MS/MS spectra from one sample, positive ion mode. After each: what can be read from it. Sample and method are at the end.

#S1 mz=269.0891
strong (>30%): 137.0468 [C5H5N4O+]
medium (5-30%): 101.9603 110.0365 [C4H4N3O+] 119.0374 [C5H3N4+] 130.0519 [C5H8NO3+] 138.0486 139.0514 172.9506 190.9650 196.9449
Annotation: C10H13N4O5+; most likely C10H12N4O5 as [M+H]+. No structure assigned. Class: Purine nucleosides. Confidence 0.93. It comes off at 1.2 min.
Possible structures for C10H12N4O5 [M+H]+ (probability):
0.26 Allopurinol riboside, OCC1OC(n2ncc3c(O)ncnc32)C(O)C1O
0.16 Inosine, O=c1nc[nH]c2c1ncn2C1OC(CO)C(O)C1O
0.58 something else

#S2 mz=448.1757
strong (>30%): 83.0510 [C5H7O+] 84.0461 [C4H6NO+] 84.0822 [C5H10N+] 86.0977 [C5H12N+] 110.0711 [C5H8N3+]
medium (5-30%): 76.0231 [C2H6NS+] 111.0472 123.0829 [C8H11O+] 129.1044 [C6H13N2O+] 184.0733 [C7H10N3O3+]
Annotation: Composition C18H30N3O8S+; not identified further. Class: Carboxylic acids and derivatives. Confidence 0.91. It comes off at 2.3 min.

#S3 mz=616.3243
strong (>30%): 86.0987 [C5H12N+] 125.0005 [C2H6O4P+] 184.0754 [C5H15NO4P+]
medium (5-30%): 79.0561 [C6H7+] 81.0701 [C6H9+] 104.1083 [C5H14NO+] 293.2106 498.1525 557.1625 616.3328 [C30H51NO10P+ (precursor)]
Annotation: Composition C30H51NO10P+; not identified further. Confidence 0.92. It comes off at 2.9 min.
Possible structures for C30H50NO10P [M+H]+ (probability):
0.06 CCCCCC(O)C=CC1C(=O)C=CC1CC=CCCCC(=O)OC(COC(C)=O)COP(=O)([O-])OCC[N+](C)(C)C
0.06 CCCCCC(O)C=CC1C(=O)C=CC1CC=CCCCC(=O)OCC(COP(=O)([O-])OCC[N+](C)(C)C)OC(C)=O
0.88 something else

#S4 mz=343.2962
strong (>30%): 240.2348 [C15H30NO+]
medium (5-30%): 81.0720 [C6H9+] 85.0303 [C4H5O2+] 91.0562 [C7H7+] 241.2376
weak (<5%): 79.0526 85.0658 85.1056 96.0909 244.2097 [C17H26N+ (C2H13NO3 lost)]
Annotation: [M]+ of C19H39N2O3: Lauramidopropyl betaine, CCCCCCCCCCCC(=O)NCCC[N+](C)(C)CC(=O)[O-], or an isomer much like it. Class: Carboxylic acids and derivatives. Confidence 0.91. It comes off at 2.9 min.
Possible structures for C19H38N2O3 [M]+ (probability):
0.91 Lauramidopropyl betaine, CCCCCCCCCCCC(=O)NCCC[N+](C)(C)CC(=O)[O-]
0.09 something else

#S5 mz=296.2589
strong (>30%): 79.0556 [C6H7+] 81.0715 [C6H9+] 91.0538 [C7H7+] 95.0886
medium (5-30%): 93.0714 [C7H9+] 97.0678 105.0503 261.2249 [C18H29O+ (H2O + NH3 lost)] 279.2311 296.2575
Annotation: Composition C18H34NO2+; not identified further. Confidence 0.99. It comes off at 3.0 min.

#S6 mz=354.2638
strong (>30%): 91.0560 [C7H7+] 93.0711 [C7H9+] 294.2472 [C18H32NO2+ (C2H4O2 lost)]
medium (5-30%): 79.0570 80.0521 81.0698 [C6H9+] 95.0849 [C7H11+] 108.0814 [C7H10N+] 274.2155 354.2688 [C20H36NO4+ (precursor)]
Annotation: Composition C20H36NO4+; not identified further. Confidence 0.95. It comes off at 3.1 min.
Possible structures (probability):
0.08 CC1C(O)CCC2CC(CCCCCCCC(O)CC(=O)O)C=CN21 as [M+H]+
0.03 CC1C(O)CCC2CC(C(O)CCCCCCC(O)CC(=O)O)CCN21 as [M+H-H2O]+
0.89 something else

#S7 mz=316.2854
strong (>30%): 81.0715 [C6H9+] 93.0721 [C7H9+] 95.0874 [C7H11+] 119.0848
medium (5-30%): 79.0549 [C6H7+] 91.0563 [C7H7+] 105.0728 109.1015 [C8H13+] 121.1042 131.0872 [C10H11+]
Annotation: Composition C18H38NO3+; not identified further. Confidence 0.99. It comes off at 3.2 min.

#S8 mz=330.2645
strong (>30%): 79.0560 [C6H7+] 81.0699 [C6H9+] 83.0481 83.0880 [C6H11+] 91.0546 [C7H7+] 93.0706 [C7H9+] 95.0868 [C7H11+] 105.0716 [C8H9+] 125.0975 [C8H13O+] 277.2176 [C18H29O2+ (2 H2O + NH3 lost)]
Annotation: C18H36NO4+; most likely C18H32O4 as [M+NH4]+. No structure assigned. Confidence 0.95. It comes off at 3.2 min.

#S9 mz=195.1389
strong (>30%): 79.0567 [C6H7+] 81.0715 [C6H9+] 107.0507 [C7H7O+ (C5H12O lost)]
medium (5-30%): 83.0506 [C5H7O+] 105.0445 107.0900 131.0912 135.0463 138.9800 141.0661
Annotation: Composition C12H19O2+; not identified further. Confidence 0.99. It comes off at 3.3 min.
Possible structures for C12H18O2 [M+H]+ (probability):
0.34 Sedanolide, CCCCC1OC(=O)C2=CCCCC21
0.15 C=C(C)C1CC=C(C)C(OC(C)=O)C1
0.05 3-(1-hydroxycyclohex-2-en-1-yl)cyclohexan-1-one, O=C1CCCC(C2(O)C=CCCC2)C1
0.46 something else

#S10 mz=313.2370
strong (>30%): 79.0557 [C6H7+] 81.0714 [C6H9+] 91.0544 [C7H7+] 93.0717 [C7H9+] 109.1029 [C8H13+]
medium (5-30%): 95.0498 [C6H7O+] 95.0858 [C7H11+] 105.0455 105.0706 [C8H9+] 141.1281 [C9H17O+]
Annotation: Composition C18H33O4+; not identified further. Confidence 0.95. It comes off at 3.3 min.

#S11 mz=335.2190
strong (>30%): 335.2201 [C18H32NaO4+ (precursor)]
medium (5-30%): 79.0548 [C6H7+] 81.0705 [C6H9+] 91.0575 95.0512 [C6H7O+] 95.0859 [C7H11+] 105.0457 105.0727 107.0872 [C8H11+] 131.0480 [C7H8NaO+]
Annotation: Composition C18H32NaO4+; not identified further. Another ion of the same compound would help confirm this. Confidence 0.93. It comes off at 3.3 min.

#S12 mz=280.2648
strong (>30%): 79.0562 [C6H7+] 81.0723 [C6H9+] 91.0558 [C7H7+] 93.0702 [C7H9+] 95.0872 [C7H11+]
medium (5-30%): 83.0876 [C6H11+] 95.0516 [C6H7O+] 97.1032 [C7H13+] 109.1031 [C8H13+] 280.2657 [C18H34NO+ (precursor)]
Annotation: Composition C18H34NO+; not identified further. Confidence 0.99. It comes off at 3.4 min.

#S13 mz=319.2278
strong (>30%): 79.0563 [C6H7+] 81.0710 [C6H9+] 91.0556 [C7H7+] 93.0731 105.0703 [C8H9+] 107.0876 [C8H11+] 145.1038 [C11H13+]
medium (5-30%): 95.0858 [C7H11+] 129.0685 135.0837
Annotation: Composition C20H31O3+; not identified further. Confidence 1.00. It comes off at 3.4 min.

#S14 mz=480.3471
strong (>30%): 86.0982 [C5H12N+] 104.1090 [C5H14NO+] 125.0019 [C2H6O4P+] 184.0754 [C5H15NO4P+]
medium (5-30%): 98.9855 [H4O4P+] 181.0290 480.3463 [C24H51NO6P+ (precursor)]
weak (<5%): 87.1009 105.1114 240.0996
Annotation: Composition C24H51NO6P+; not identified further. Class: Glycerophospholipids. Confidence 1.00. It comes off at 3.5 min.

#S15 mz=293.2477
strong (>30%): 79.0562 [C6H7+] 81.0716 [C6H9+] 93.0704 [C7H9+] 95.0878 [C7H11+]
medium (5-30%): 81.0372 83.0482 91.0561 [C7H7+] 105.0441 105.0694 [C8H9+] 175.1132
Annotation: Composition C19H33O2+; not identified further. Confidence 0.93. It comes off at 3.9 min.

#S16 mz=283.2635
strong (>30%): 79.0541 [C6H7+] 81.0713 [C6H9+] 91.0548 [C7H7+] 93.0703 [C7H9+] 95.0876 [C7H11+] 97.0650 [C6H9O+] 97.1030 [C7H13+] 102.0927 107.0855 [C8H11+] 109.1045
Annotation: Composition C18H35O2+; not identified further. Confidence 1.00. It comes off at 4.3 min.
Possible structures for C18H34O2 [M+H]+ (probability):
0.05 5-tetradecyloxolan-2-one, CCCCCCCCCCCCCCC1CCC(=O)O1
0.95 something else

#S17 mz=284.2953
strong (>30%): 284.2970 [C18H38NO+ (precursor)]
medium (5-30%): 84.0824 [C5H10N+] 266.2834
weak (<5%): 83.0855 [C6H11+] 98.0970 [C6H12N+] 126.1267 133.9744 140.1423 228.8925 252.2689 [C17H34N+ (CH4O lost)]
Annotation: Composition C18H38NO+; not identified further. Confidence 0.93. It comes off at 4.6 min.

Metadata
Species: Mus musculus
Instrument: maXis
Material: heart tissue
Health: uninfected control
Project: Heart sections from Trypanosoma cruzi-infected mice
